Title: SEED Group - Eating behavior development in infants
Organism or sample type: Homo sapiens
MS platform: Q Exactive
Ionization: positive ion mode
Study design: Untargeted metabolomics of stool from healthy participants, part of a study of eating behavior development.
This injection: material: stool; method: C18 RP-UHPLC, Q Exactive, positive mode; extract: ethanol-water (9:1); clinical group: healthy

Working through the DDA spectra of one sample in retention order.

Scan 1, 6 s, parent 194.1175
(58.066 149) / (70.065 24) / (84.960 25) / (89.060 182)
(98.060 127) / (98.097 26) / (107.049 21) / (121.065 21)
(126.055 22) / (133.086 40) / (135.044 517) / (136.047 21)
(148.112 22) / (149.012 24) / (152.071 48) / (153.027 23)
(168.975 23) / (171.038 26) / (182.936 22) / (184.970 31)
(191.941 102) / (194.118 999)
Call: The ion is C11H16NO2+.
Structure candidates for C11H16NO2 [M]+, most likely first: 6% C[N+](C)(C)CC(=O)c1ccc(O)cc1 (in silico) | 4% (4-carboxyphenyl)methyl-trimethylazanium, C[N+](C)(C)Cc1ccc(C(=O)O)cc1 | 90% something else
Peaks: 58.066 = C3H8N+ | 70.065 = C4H8N+ | 98.060 = C5H8NO+ (C6H8O lost) | 98.097 = C6H12N+ (C5H4O2 lost) | 121.065 = C8H9O+ (C3H7NO lost) | 126.055 = C6H8NO2+ (C5H8 lost) | 135.044 = C8H7O2+ (C3H9N lost) | 148.112 = C10H14N+ (CH2O2 lost) | 152.071 = C8H10NO2+ (C3H6 lost) | 194.118 = C11H16NO2+ (precursor)

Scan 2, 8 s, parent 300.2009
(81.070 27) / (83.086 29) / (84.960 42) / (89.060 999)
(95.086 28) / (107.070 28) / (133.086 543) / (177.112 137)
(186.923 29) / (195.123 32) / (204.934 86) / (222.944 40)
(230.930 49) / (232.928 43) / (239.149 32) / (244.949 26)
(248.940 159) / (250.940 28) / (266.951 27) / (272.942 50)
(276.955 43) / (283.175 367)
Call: Hexaethylene glycol, OCCOCCOCCOCCOCCOCCO; C12H26O7, [M+NH4]+. No standard was run. Class: Organooxygen compounds.
Structure candidates for C12H26O7 [M+NH4]+, most likely first: 91% Hexaethylene glycol, OCCOCCOCCOCCOCCOCCO | 9% something else
Peaks: 89.060 = C4H9O2+ | 283.175 = C12H27O7+ (NH3 lost)

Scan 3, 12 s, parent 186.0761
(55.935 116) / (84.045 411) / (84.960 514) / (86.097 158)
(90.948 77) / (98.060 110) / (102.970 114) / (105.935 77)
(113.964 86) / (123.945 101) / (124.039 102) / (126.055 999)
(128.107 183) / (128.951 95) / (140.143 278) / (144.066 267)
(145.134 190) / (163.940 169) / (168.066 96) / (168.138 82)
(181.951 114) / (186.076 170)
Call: The ion is C8H12NO4+.
Structure candidates for C8H13NO5 [M+H-H2O]+, most likely first: 17% CC(=O)NC1C2OCC(O2)C(O)C1O | 83% something else
Peaks: 84.045 = C4H6NO+ | 86.097 = C5H12N+ (C3O4 lost) | 98.060 = C5H8NO+ (C3H4O3 lost) | 124.039 = C6H6NO2+ (C2H6O2 lost) | 126.055 = C6H8NO2+ (C2H4O2 lost) | 144.066 = C6H10NO3+ (C2H2O lost) | 168.066 = C8H10NO3+ (H2O lost) | 186.076 = C8H12NO4+ (precursor)

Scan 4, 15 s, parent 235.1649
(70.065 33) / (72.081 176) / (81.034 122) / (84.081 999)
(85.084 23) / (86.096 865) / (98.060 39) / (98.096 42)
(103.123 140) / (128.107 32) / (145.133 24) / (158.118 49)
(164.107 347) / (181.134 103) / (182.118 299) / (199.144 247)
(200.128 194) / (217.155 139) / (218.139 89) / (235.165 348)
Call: Likely formula C10H22N2O4 ([M+H]+, ion C10H23N2O4+). Class: Organooxygen compounds.
Structure candidates for C10H22N2O4 [M+H]+, most likely first: 39% 1-(5-aminopentylamino)-3,4,5-trihydroxypentan-2-one, NCCCCCNCC(=O)C(O)C(O)CO | 3% NCCCCCNCC1OC(O)C(O)C1O (in silico) | 58% something else
Peaks: 72.081 = C4H10N+ | 81.034 = C5H5O+ | 84.081 = C5H10N+ | 86.096 = C5H12N+ | 98.096 = C6H12N+ | 103.123 = C5H15N2+ | 158.118 = C8H16NO2+ (C2H7NO2 lost) | 164.107 = C10H14NO+ (H9NO3 lost) | 181.134 = C10H17N2O+ (3 H2O lost) | 182.118 = C10H16NO2+ (2 H2O + NH3 lost) | 199.144 = C10H19N2O2+ (2 H2O lost) | 200.128 = C10H18NO3+ (H2O + NH3 lost) | 217.155 = C10H21N2O3+ (H2O lost) | 218.139 = C10H20NO4+ (NH3 lost) | 235.165 = C10H23N2O4+ (precursor)

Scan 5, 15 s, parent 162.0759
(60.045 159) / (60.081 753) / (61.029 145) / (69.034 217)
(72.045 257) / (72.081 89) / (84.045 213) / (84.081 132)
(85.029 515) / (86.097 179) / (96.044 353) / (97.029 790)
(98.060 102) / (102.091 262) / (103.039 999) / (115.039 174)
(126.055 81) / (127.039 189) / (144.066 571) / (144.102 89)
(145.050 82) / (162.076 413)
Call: The ion is C6H12NO4+.
Peaks: 60.045 = C2H6NO+ | 60.081 = C3H10N+ | 61.029 = C2H5O2+ | 69.034 = C4H5O+ (C2H7NO3 lost) | 72.045 = C3H6NO+ (C3H6O3 lost) | 72.081 = C4H10N+ (C2H2O4 lost) | 84.045 = C4H6NO+ (C2H6O3 lost) | 84.081 = C5H10N+ (CH2O4 lost) | 85.029 = C4H5O2+ (C2H7NO2 lost) | 96.044 = C5H6NO+ (CH6O3 lost) | 97.029 = C5H5O2+ (CH7NO2 lost) | 98.060 = C5H8NO+ (CH2O2 + H2O lost) | 103.039 = C4H7O3+ (C2H5NO lost) | 115.039 = C5H7O3+ (CH5NO lost) | 126.055 = C6H8NO2+ (2 H2O lost) | 127.039 = C6H7O3+ (H2O + NH3 lost) | 144.066 = C6H10NO3+ (H2O lost) | 145.050 = C6H9O4+ (NH3 lost) | 162.076 = C6H12NO4+ (precursor)
